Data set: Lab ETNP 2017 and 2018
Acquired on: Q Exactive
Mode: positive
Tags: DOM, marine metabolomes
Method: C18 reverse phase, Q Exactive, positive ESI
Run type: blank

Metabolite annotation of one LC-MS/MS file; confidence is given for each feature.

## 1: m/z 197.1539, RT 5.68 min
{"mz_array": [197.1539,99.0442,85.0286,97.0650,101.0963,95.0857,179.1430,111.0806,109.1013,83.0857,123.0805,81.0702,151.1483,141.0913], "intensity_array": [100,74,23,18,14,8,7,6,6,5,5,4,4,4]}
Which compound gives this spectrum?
Ion formula C12H21O2+; adduct and structure open. (p = 1.00)

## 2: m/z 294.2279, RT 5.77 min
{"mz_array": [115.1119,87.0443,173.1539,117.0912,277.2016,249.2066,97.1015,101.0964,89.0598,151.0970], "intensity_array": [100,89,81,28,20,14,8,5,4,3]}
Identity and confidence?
Ion C14H32NO5+, likely [M+NH4]+ of C14H28O5; structure open. (p = 0.98).
Possible structures for C14H28O5 [M+NH4]+ (probability): 2-[2-(2-butoxypropoxy)propoxy]propyl formate, CCCCOC(C)COC(C)COC(C)COC=O, p=0.09 | CCCCOCC(C)OCC(C)OCC(C)OC=O (in silico), p=0.07 | CCCCOCCCOCCCOCCCOC=O (in silico), p=0.03 | 2-[2-(2-butan-2-yloxypropoxy)propoxy]propyl formate, CCC(C)OC(C)COC(C)COC(C)COC=O, p=0.03 | other, p=0.78

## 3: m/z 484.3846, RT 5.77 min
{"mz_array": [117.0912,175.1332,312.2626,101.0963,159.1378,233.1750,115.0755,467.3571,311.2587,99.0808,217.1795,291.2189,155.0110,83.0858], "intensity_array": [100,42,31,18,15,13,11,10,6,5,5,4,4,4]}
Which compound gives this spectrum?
Ion C24H54NO8+, likely [M+NH4]+ of C24H50O8; structure open. Likely class: Organooxygen compounds. (p = 0.96).
Possible structures for C24H50O8 [M+NH4]+ (probability): CCCOC(C)COC(C)COC(C)COC(C)COC(C)COC(C)COC(C)CO, p=0.20 | CC(O)COC(C)COC(C)COC(C)COC(C)COC(C)COC(C)COC(C)C (in silico), p=0.14 | other, p=0.66

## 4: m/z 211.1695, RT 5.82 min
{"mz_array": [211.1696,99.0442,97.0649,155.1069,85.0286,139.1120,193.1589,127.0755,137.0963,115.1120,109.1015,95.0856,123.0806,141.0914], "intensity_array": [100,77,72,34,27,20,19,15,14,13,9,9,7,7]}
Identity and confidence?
Peaks explained: 193.1589 C13H21O+, 155.1069 C9H15O2+, 139.1120 C9H15O+, 99.0442 C5H7O2+, 97.0649 C6H9O+, 85.0286 C4H5O2+. Ion C13H23O2+, likely [M+H]+ of C13H22O2; structure open. (p = 0.92).
Possible structures for C13H22O2 [M+H]+ (probability): 2-heptyl-6-methyl-2,3-dihydropyran-4-one, CCCCCCCC1CC(=O)C=C(C)O1, p=0.22 | Cepanone, CCCCCCCCC1OC(C)=CC1=O, p=0.16 | other, p=0.62

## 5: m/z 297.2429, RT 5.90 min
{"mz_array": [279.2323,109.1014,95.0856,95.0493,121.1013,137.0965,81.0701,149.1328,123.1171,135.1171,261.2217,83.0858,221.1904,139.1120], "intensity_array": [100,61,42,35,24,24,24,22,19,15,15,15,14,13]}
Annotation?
Assigned ions: 279.2323 C18H31O2+, 109.1014 C8H13+, 95.0856 C7H11+, 95.0493 C6H7O+. Ion formula C18H33O3+; adduct and structure open. (p = 1.00)

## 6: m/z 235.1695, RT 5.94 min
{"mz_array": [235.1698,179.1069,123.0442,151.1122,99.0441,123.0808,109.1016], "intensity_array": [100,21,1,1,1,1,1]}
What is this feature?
Peaks explained: 179.1069 C11H15O2+, 123.0442 C7H7O2+. Ion formula C15H23O2+; adduct and structure open. May be an in-source fragment. (p = 0.99)

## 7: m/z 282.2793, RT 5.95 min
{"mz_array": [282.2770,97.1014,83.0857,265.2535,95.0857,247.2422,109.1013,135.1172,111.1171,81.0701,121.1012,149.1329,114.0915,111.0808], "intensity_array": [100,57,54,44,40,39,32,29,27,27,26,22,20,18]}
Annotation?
Losses: H3N (ammonia) to 265.2535. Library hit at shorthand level: FA 18:1 amide | C18H35NO | [M+H]+. (fatty acid amide)

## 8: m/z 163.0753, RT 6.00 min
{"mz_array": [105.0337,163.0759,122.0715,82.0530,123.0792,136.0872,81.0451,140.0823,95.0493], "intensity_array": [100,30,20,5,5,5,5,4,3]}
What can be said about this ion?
Ion formula C10H11O2+; adduct and structure open. (p = 0.94).
Possible structures (probability): Benzoylacetone, CC(=O)CC(=O)c1ccccc1 as [M+H]+, p=0.30 | 3-hydroxypropyl benzoate, O=C(OCCCO)c1ccccc1 as [M+H-H2O]+, p=0.15 | Allyl benzoate, C=CCOC(=O)c1ccccc1 as [M+H]+, p=0.07 | other, p=0.48
